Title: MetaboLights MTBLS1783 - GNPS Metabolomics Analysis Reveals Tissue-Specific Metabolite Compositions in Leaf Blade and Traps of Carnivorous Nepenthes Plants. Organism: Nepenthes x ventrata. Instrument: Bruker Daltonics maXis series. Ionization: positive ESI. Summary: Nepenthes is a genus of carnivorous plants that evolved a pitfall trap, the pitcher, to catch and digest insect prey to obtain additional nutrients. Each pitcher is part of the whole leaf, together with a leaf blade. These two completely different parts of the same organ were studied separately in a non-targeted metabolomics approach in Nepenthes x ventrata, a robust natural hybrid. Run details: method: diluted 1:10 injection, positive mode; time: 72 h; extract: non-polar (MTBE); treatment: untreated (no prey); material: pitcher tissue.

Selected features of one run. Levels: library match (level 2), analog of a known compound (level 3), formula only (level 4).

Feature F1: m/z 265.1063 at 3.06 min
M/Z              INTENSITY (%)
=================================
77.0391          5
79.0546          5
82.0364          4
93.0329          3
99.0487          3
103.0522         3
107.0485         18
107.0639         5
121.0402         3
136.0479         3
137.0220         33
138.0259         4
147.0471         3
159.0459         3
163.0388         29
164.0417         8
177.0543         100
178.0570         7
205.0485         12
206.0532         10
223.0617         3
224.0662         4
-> Ion formula C14H17O5+; adduct and structure open.
Annotated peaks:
  m/z 205.0485 C11H9O4+ (loss of C3H8O)
  m/z 177.0543 C10H9O3+ (loss of C4H8O2)
  m/z 163.0388 C9H7O3+
  m/z 137.0220 C7H5O3+
  m/z 107.0485 C7H7O+
  m/z 79.0546 C6H7+
  m/z 77.0391 C6H5+

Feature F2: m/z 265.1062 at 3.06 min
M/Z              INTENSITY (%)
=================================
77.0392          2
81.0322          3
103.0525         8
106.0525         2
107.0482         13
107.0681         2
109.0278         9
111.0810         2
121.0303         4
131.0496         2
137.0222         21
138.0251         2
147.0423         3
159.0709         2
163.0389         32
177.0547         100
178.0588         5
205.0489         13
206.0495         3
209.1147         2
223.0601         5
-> Likely formula C14H16O5 ([M+H]+, ion C14H17O5+).
Annotated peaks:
  m/z 223.0601 C11H11O5+ (loss of C3H6)
  m/z 205.0489 C11H9O4+ (loss of C3H8O)
  m/z 177.0547 C10H9O3+ (loss of C4H8O2)
  m/z 163.0389 C9H7O3+
  m/z 137.0222 C7H5O3+
  m/z 109.0278 C6H5O2+
  m/z 107.0482 C7H7O+

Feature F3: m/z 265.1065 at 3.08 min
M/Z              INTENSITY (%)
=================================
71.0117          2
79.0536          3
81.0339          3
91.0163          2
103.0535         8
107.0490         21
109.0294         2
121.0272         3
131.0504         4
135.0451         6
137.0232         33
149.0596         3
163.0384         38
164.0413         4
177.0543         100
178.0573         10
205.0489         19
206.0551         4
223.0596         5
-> Likely formula C14H16O5 ([M+H]+, ion C14H17O5+).
Annotated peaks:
  m/z 223.0596 C11H11O5+ (loss of C3H6)
  m/z 205.0489 C11H9O4+ (loss of C3H8O)
  m/z 177.0543 C10H9O3+ (loss of C4H8O2)
  m/z 163.0384 C9H7O3+
  m/z 137.0232 C7H5O3+
  m/z 135.0451 C8H7O2+
  m/z 107.0490 C7H7O+
  m/z 103.0535 C8H7+

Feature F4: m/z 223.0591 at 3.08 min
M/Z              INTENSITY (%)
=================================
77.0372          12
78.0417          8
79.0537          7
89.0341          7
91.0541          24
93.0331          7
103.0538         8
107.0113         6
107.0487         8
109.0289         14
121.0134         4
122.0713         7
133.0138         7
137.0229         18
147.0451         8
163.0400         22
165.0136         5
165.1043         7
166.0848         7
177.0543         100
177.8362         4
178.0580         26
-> Ion formula C11H11O5+; adduct and structure open.
Annotated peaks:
  m/z 177.0543 C10H9O3+ (loss of CH2O2)
  m/z 163.0400 C9H7O3+ (loss of C2H4O2)
  m/z 147.0451 C9H7O2+ (loss of C2H4O3)
  m/z 137.0229 C7H5O3+ (loss of C4H6O2)
  m/z 133.0138 C4H5O5+ (loss of C7H6)
  m/z 121.0134 C3H5O5+
  m/z 109.0289 C6H5O2+
  m/z 107.0487 C7H7O+
  m/z 103.0538 C8H7+
  m/z 93.0331 C6H5O+
  m/z 91.0541 C7H7+
  m/z 79.0537 C6H7+

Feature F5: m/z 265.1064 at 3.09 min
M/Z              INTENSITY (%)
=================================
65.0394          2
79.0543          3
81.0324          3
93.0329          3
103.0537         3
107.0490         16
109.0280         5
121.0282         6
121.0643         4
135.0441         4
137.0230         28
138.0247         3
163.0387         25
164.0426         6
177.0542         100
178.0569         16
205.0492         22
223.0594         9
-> Likely formula C14H16O5 ([M+H]+, ion C14H17O5+).
Annotated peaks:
  m/z 223.0594 C11H11O5+ (loss of C3H6)
  m/z 205.0492 C11H9O4+ (loss of C3H8O)
  m/z 177.0542 C10H9O3+ (loss of C4H8O2)
  m/z 163.0387 C9H7O3+
  m/z 137.0230 C7H5O3+
  m/z 121.0643 C8H9O+
  m/z 121.0282 C7H5O2+
  m/z 109.0280 C6H5O2+
  m/z 107.0490 C7H7O+

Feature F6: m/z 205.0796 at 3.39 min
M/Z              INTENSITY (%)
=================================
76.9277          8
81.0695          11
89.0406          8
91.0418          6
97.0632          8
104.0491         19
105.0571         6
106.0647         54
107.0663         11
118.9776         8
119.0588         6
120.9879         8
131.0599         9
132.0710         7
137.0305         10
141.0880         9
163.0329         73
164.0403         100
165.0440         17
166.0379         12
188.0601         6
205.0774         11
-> Likely formula C11H12N2S ([M+H]+, ion C11H13N2S+).
Annotated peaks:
  m/z 205.0774 C11H13N2S+ precursor
  m/z 164.0403 C8H8N2S+•
  m/z 163.0329 C8H7N2S+ (loss of C3H6)
  m/z 131.0599 C8H7N2+ (loss of C3H6S)
  m/z 106.0647 C7H8N+ (loss of C4H5NS)
  m/z 104.0491 C7H6N+
  m/z 89.0406 C4H9S+
  m/z 81.0695 C6H9+
Possible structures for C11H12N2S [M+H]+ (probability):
  6-methyl-2-prop-2-enylsulfanyl-1H-benzimidazole, C=CCSc1nc2ccc(C)cc2[nH]1 (0.38)
  4-methyl-2-prop-2-enylsulfanyl-1H-benzimidazole, C=CCSc1nc2c(C)cccc2[nH]1 (0.04)
  other (0.58)

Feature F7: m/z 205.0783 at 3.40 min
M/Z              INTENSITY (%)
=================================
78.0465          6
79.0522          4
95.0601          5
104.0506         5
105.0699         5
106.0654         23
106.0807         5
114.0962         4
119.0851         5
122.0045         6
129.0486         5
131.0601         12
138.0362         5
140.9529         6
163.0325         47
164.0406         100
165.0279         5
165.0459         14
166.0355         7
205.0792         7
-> Likely formula C11H12N2S ([M+H]+, ion C11H13N2S+).
Annotated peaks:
  m/z 205.0792 C11H13N2S+ precursor
  m/z 164.0406 C8H8N2S+•
  m/z 163.0325 C8H7N2S+ (loss of C3H6)
  m/z 138.0362 C7H8NS+ (loss of C4H5N)
  m/z 131.0601 C8H7N2+ (loss of C3H6S)
  m/z 129.0486 C5H9N2S+ (loss of C6H4)
  m/z 119.0851 C9H11+ (loss of C2H2N2S)
  m/z 106.0654 C7H8N+ (loss of C4H5NS)
  m/z 105.0699 C8H9+
  m/z 104.0506 C7H6N+
  m/z 95.0601 C5H7N2+
Possible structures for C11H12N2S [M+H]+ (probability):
  6-methyl-2-prop-2-enylsulfanyl-1H-benzimidazole, C=CCSc1nc2ccc(C)cc2[nH]1 (0.38)
  4-methyl-2-prop-2-enylsulfanyl-1H-benzimidazole, C=CCSc1nc2c(C)cccc2[nH]1 (0.04)
  other (0.58)

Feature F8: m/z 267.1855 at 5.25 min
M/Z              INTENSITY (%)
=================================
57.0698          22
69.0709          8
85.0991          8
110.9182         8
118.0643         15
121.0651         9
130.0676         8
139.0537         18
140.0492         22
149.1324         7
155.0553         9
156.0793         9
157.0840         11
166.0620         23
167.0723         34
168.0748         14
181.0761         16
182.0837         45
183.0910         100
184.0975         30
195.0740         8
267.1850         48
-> Likely formula C18H22N2 ([M+H]+, ion C18H23N2+).
Annotated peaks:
  m/z 267.1850 C18H23N2+ precursor
  m/z 183.0910 C12H11N2+ (loss of C6H12)
  m/z 182.0837 C12H10N2+•
  m/z 181.0761 C12H9N2+ (loss of C6H14)
  m/z 167.0723 C12H9N+•
  m/z 149.1324 C11H17+
  m/z 140.0492 C10H6N+
  m/z 139.0537 C11H7+
  m/z 118.0643 C8H8N+
  m/z 69.0709 C5H9+
  m/z 57.0698 C4H9+

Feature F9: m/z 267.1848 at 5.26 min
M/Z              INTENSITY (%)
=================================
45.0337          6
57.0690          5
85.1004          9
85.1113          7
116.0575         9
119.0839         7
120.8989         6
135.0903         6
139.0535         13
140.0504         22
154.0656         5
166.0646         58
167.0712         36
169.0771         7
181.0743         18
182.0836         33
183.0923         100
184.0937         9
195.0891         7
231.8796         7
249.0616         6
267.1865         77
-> Likely formula C18H22N2 ([M+H]+, ion C18H23N2+).
Annotated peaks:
  m/z 267.1865 C18H23N2+ precursor
  m/z 183.0923 C12H11N2+ (loss of C6H12)
  m/z 182.0836 C12H10N2+•
  m/z 166.0646 C12H8N+
  m/z 154.0656 C11H8N+
  m/z 140.0504 C10H6N+
  m/z 139.0535 C11H7+
  m/z 85.1004 C6H13+
  m/z 57.0690 C4H9+

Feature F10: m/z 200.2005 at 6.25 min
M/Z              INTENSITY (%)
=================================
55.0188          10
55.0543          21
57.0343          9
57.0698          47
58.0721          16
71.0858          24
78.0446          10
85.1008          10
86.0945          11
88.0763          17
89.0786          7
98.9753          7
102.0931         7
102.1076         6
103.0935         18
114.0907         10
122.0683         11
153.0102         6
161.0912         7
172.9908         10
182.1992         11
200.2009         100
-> Likely formula C12H25NO ([M+H]+, ion C12H26NO+).
Annotated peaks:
  m/z 200.2009 C12H26NO+ precursor
  m/z 114.0907 C6H12NO+ (loss of C6H14)
  m/z 88.0763 C4H10NO+
  m/z 85.1008 C6H13+
  m/z 71.0858 C5H11+
  m/z 57.0698 C4H9+
  m/z 57.0343 C3H5O+
  m/z 55.0543 C4H7+
  m/z 55.0188 C3H3O+
Possible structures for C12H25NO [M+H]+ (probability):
  Dodecanamide, CCCCCCCCCCCC(N)=O (0.28)
  other (0.72)

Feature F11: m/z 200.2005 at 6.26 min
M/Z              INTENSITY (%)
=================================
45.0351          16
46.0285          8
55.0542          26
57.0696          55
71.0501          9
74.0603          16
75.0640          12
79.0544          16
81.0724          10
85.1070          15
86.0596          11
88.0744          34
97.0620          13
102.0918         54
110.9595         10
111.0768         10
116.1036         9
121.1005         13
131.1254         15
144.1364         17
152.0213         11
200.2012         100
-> Likely formula C12H25NO ([M+H]+, ion C12H26NO+).
Annotated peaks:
  m/z 200.2012 C12H26NO+ precursor
  m/z 102.0918 C5H12NO+ (loss of C7H14)
  m/z 88.0744 C4H10NO+
  m/z 86.0596 C4H8NO+
  m/z 79.0544 C6H7+
  m/z 74.0603 C3H8NO+
  m/z 71.0501 C4H7O+
  m/z 57.0696 C4H9+
  m/z 55.0542 C4H7+
  m/z 46.0285 CH4NO+
Possible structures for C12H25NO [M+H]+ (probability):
  Dodecanamide, CCCCCCCCCCCC(N)=O (0.47)
  N,N-Dimethyldecanamide, CCCCCCCCCC(=O)N(C)C (0.03)
  other (0.50)

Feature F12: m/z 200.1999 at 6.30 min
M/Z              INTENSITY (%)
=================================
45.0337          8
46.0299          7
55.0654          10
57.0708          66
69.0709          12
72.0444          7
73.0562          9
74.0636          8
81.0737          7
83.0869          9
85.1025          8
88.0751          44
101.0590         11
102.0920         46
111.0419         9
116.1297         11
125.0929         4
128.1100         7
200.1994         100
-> Likely formula C12H25NO ([M+H]+, ion C12H26NO+).
Annotated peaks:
  m/z 200.1994 C12H26NO+ precursor
  m/z 102.0920 C5H12NO+ (loss of C7H14)
  m/z 88.0751 C4H10NO+
  m/z 72.0444 C3H6NO+
  m/z 69.0709 C5H9+
  m/z 57.0708 C4H9+
  m/z 46.0299 CH4NO+
  m/z 45.0337 C2H5O+
Possible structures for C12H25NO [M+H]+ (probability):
  Dodecanamide, CCCCCCCCCCCC(N)=O (0.36)
  other (0.64)

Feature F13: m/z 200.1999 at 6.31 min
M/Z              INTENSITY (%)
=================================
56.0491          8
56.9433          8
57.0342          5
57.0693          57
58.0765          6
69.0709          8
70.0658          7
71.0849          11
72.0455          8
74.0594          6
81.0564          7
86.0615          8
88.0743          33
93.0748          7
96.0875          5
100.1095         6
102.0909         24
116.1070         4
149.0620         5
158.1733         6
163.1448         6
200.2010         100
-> Likely formula C12H25NO ([M+H]+, ion C12H26NO+). Likely class: Fatty Acyls.
Annotated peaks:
  m/z 200.2010 C12H26NO+ precursor
  m/z 116.1070 C6H14NO+ (loss of C6H12)
  m/z 102.0909 C5H12NO+ (loss of C7H14)
  m/z 74.0594 C3H8NO+
  m/z 72.0455 C3H6NO+
  m/z 71.0849 C5H11+
  m/z 70.0658 C4H8N+
  m/z 69.0709 C5H9+
  m/z 57.0693 C4H9+
  m/z 57.0342 C3H5O+
  m/z 56.0491 C3H6N+
Possible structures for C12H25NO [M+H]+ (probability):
  Dodecanamide, CCCCCCCCCCCC(N)=O (0.30)
  other (0.70)

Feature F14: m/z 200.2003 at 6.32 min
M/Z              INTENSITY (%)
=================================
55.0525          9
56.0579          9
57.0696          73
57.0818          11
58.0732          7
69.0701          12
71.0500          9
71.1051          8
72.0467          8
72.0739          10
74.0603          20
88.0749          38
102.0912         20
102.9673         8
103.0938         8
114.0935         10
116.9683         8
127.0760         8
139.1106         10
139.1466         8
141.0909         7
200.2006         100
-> Likely formula C12H25NO ([M+H]+, ion C12H26NO+).
Annotated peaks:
  m/z 200.2006 C12H26NO+ precursor
  m/z 102.0912 C5H12NO+ (loss of C7H14)
  m/z 88.0749 C4H10NO+
  m/z 74.0603 C3H8NO+
  m/z 71.0500 C4H7O+
  m/z 69.0701 C5H9+
  m/z 57.0696 C4H9+
Possible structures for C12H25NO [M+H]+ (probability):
  Dodecanamide, CCCCCCCCCCCC(N)=O (0.47)
  other (0.53)

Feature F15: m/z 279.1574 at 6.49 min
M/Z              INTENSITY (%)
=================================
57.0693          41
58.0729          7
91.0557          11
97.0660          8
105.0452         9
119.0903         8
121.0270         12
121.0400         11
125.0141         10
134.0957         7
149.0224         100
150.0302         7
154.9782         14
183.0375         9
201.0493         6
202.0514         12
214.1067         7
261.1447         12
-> Likely formula C16H22O4 ([M+H]+, ion C16H23O4+). Likely class: Benzene and substituted derivatives.
Annotated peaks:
  m/z 149.0224 C8H5O3+
  m/z 57.0693 C4H9+
Possible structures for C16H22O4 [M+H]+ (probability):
  O=C1CCC2(CC1)OOC1(O2)C2CC3CC(C2)CC1C3 (0.36)
  Dibutyl phthalate, CCCCOC(=O)c1ccccc1C(=O)OCCCC (0.21)
  Diisobutyl phthalate, CC(C)COC(=O)c1ccccc1C(=O)OCC(C)C (0.11)
  Butyl isobutyl phthalate, CCCCOC(=O)c1ccccc1C(=O)OCC(C)C (0.04)
  other (0.28)

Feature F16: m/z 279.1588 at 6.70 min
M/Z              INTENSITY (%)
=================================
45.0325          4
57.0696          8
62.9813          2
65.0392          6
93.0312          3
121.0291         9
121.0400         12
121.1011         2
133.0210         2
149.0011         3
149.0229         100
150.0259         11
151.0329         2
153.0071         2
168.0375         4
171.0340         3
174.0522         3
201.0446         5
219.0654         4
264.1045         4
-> Likely formula C16H22O4 ([M+H]+, ion C16H23O4+).
Annotated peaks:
  m/z 149.0229 C8H5O3+
  m/z 121.0291 C7H5O2+
  m/z 65.0392 C5H5+
  m/z 57.0696 C4H9+
  m/z 45.0325 C2H5O+

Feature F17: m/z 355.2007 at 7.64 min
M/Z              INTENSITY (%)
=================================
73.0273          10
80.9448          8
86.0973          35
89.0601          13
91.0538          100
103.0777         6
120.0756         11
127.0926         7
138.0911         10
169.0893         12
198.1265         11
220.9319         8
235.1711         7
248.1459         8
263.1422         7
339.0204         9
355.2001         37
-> Ion formula C21H27N2O3+; adduct and structure open.
Annotated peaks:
  m/z 355.2001 C21H27N2O3+ precursor
  m/z 263.1422 C19H19O+ (loss of C2H8N2O2)
  m/z 198.1265 C14H16N+
  m/z 169.0893 C12H11N+•
  m/z 138.0911 C8H12NO+
  m/z 91.0538 C7H7+
  m/z 86.0973 C5H12N+
  m/z 73.0273 C3H5O2+

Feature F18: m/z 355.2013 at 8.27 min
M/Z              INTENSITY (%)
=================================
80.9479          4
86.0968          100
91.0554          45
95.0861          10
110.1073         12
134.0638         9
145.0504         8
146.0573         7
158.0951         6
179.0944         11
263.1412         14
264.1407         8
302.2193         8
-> Ion formula C21H27N2O3+; adduct and structure open.
Annotated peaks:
  m/z 263.1412 C19H19O+ (loss of C2H8N2O2)
  m/z 179.0944 C10H13NO2+•
  m/z 158.0951 C11H12N+
  m/z 95.0861 C7H11+
  m/z 91.0554 C7H7+
  m/z 86.0968 C5H12N+

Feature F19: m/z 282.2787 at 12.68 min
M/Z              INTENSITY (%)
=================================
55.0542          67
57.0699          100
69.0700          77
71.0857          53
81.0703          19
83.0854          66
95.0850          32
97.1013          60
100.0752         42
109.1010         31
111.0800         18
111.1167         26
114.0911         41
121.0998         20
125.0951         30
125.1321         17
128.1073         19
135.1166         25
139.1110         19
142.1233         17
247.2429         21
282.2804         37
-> Likely formula C18H35NO ([M+H]+, ion C18H36NO+).
Annotated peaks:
  m/z 282.2804 C18H36NO+ precursor
  m/z 247.2429 C18H31+ (loss of H2O + NH3)
  m/z 142.1233 C8H16NO+
  m/z 139.1110 C9H15O+
  m/z 135.1166 C10H15+
  m/z 128.1073 C7H14NO+
  m/z 125.1321 C9H17+
  m/z 125.0951 C8H13O+
  m/z 121.0998 C9H13+
  m/z 114.0911 C6H12NO+
  m/z 111.1167 C8H15+
  m/z 111.0800 C7H11O+
  m/z 109.1010 C8H13+
  m/z 100.0752 C5H10NO+
  m/z 97.1013 C7H13+
  m/z 95.0850 C7H11+
  m/z 83.0854 C6H11+
  m/z 81.0703 C6H9+
  m/z 71.0857 C5H11+
  m/z 69.0700 C5H9+
  m/z 57.0699 C4H9+
  m/z 55.0542 C4H7+

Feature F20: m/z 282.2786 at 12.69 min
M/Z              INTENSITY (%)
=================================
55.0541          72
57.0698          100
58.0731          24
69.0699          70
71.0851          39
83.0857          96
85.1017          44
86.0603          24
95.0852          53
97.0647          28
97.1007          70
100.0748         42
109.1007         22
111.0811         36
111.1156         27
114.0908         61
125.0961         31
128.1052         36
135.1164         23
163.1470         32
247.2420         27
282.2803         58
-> Likely formula C18H35NO ([M+H]+, ion C18H36NO+).
Annotated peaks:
  m/z 282.2803 C18H36NO+ precursor
  m/z 247.2420 C18H31+ (loss of H2O + NH3)
  m/z 135.1164 C10H15+
  m/z 125.0961 C8H13O+
  m/z 114.0908 C6H12NO+
  m/z 111.1156 C8H15+
  m/z 111.0811 C7H11O+
  m/z 109.1007 C8H13+
  m/z 100.0748 C5H10NO+
  m/z 97.1007 C7H13+
  m/z 97.0647 C6H9O+
  m/z 95.0852 C7H11+
  m/z 86.0603 C4H8NO+
  m/z 85.1017 C6H13+
  m/z 83.0857 C6H11+
  m/z 71.0851 C5H11+
  m/z 69.0699 C5H9+
  m/z 57.0698 C4H9+
  m/z 55.0541 C4H7+

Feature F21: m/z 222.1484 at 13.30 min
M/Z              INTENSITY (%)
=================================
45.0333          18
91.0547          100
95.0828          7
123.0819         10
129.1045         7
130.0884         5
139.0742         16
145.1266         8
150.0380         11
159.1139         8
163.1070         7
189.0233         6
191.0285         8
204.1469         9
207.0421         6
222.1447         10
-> Ion formula C13H20NO2+; adduct and structure open.
Annotated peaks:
  m/z 139.0742 C8H11O2+ (loss of C5H9N)
  m/z 91.0547 C7H7+
  m/z 45.0333 C2H5O+

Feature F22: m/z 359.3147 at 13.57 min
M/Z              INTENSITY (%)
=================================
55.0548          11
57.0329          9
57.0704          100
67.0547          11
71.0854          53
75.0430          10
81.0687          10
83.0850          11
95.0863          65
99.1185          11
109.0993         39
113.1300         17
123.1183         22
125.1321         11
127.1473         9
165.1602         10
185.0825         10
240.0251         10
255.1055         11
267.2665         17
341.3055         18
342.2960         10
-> Tentative: MG 18:0 (C21H42O4, [M+H]+). Branching and the place of the chain on the backbone are not determined.
Annotated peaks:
  m/z 341.3055 C21H41O3+ (loss of H2O)
  m/z 95.0863 C7H11+
  m/z 83.0850 C6H11+
  m/z 81.0687 C6H9+
  m/z 75.0430 C3H7O2+
  m/z 71.0854 C5H11+
  m/z 67.0547 C5H7+
  m/z 57.0704 C4H9+
  m/z 57.0329 C3H5O+
  m/z 55.0548 C4H7+

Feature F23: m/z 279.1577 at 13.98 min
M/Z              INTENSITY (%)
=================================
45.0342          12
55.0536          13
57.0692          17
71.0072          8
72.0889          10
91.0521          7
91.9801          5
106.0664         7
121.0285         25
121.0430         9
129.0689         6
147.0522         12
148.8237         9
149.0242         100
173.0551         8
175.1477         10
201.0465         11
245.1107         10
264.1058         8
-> Likely formula C16H22O4 ([M+H]+, ion C16H23O4+).
Annotated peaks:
  m/z 175.1477 C13H19+
  m/z 149.0242 C8H5O3+
  m/z 129.0689 C10H9+
  m/z 121.0285 C7H5O2+
  m/z 57.0692 C4H9+
  m/z 55.0536 C4H7+
  m/z 45.0342 C2H5O+
Possible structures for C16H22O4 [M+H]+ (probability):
  Dibutyl phthalate, CCCCOC(=O)c1ccccc1C(=O)OCCCC (0.19)
  Diisobutyl phthalate, CC(C)COC(=O)c1ccccc1C(=O)OCC(C)C (0.06)
  Octyl hydrogen phthalate, CCCCCCCCOC(=O)c1ccccc1C(=O)O (0.04)
  Butyl isobutyl phthalate, CCCCOC(=O)c1ccccc1C(=O)OCC(C)C (0.03)
  other (0.68)

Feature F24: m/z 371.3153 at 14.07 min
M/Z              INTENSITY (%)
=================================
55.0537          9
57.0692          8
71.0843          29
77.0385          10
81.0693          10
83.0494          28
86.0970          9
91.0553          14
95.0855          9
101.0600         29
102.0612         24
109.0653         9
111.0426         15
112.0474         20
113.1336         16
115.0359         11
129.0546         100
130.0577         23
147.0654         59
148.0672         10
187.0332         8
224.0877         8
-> Likely formula C22H42O4 ([M+H]+, ion C22H43O4+). Likely class: Fatty Acyls.
Annotated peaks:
  m/z 147.0654 C6H11O4+
  m/z 129.0546 C6H9O3+
  m/z 113.1336 C8H17+
  m/z 109.0653 C7H9O+
  m/z 101.0600 C5H9O2+
  m/z 95.0855 C7H11+
  m/z 91.0553 C7H7+
  m/z 83.0494 C5H7O+
  m/z 81.0693 C6H9+
  m/z 77.0385 C6H5+
  m/z 71.0843 C5H11+
  m/z 57.0692 C4H9+
  m/z 55.0537 C4H7+
Possible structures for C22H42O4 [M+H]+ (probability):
  Di(2-ethylhexyl) adipate, CCCCC(CC)COC(=O)CCCCC(=O)OCC(CC)CCCC (0.46)
  bis(2,2,4-trimethylpentyl) hexanedioate, CC(C)CC(C)(C)COC(=O)CCCCC(=O)OCC(C)(C)CC(C)C (0.10)
  dioctan-2-yl hexanedioate, CCCCCCC(C)OC(=O)CCCCC(=O)OC(C)CCCCCC (0.05)
  Dioctyl adipate, CCCCCCCCOC(=O)CCCCC(=O)OCCCCCCCC (0.04)
  CC(COC(=O)CCCCC(=O)OCC(C)CC(C)(C)C)CC(C)(C)C (in silico) (0.03)
  other (0.32)

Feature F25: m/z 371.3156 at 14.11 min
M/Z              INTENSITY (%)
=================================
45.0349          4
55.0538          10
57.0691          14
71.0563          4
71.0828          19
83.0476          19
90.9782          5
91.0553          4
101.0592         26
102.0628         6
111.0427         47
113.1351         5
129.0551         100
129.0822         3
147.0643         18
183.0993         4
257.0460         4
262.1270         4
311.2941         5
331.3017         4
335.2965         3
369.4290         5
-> Di(2-ethylhexyl) adipate, C22H42O4, [M+H]+, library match (level 2). SMILES CCCCC(CC)COC(=O)CCCCC(=O)OCC(CC)CCCC Stereochemistry is not determined.
Annotated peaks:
  m/z 147.0643 C6H11O4+
  m/z 129.0551 C6H9O3+
  m/z 111.0427 C6H7O2+
  m/z 101.0592 C5H9O2+
  m/z 57.0691 C4H9+ (*CCCC)
  m/z 55.0538 C4H7+
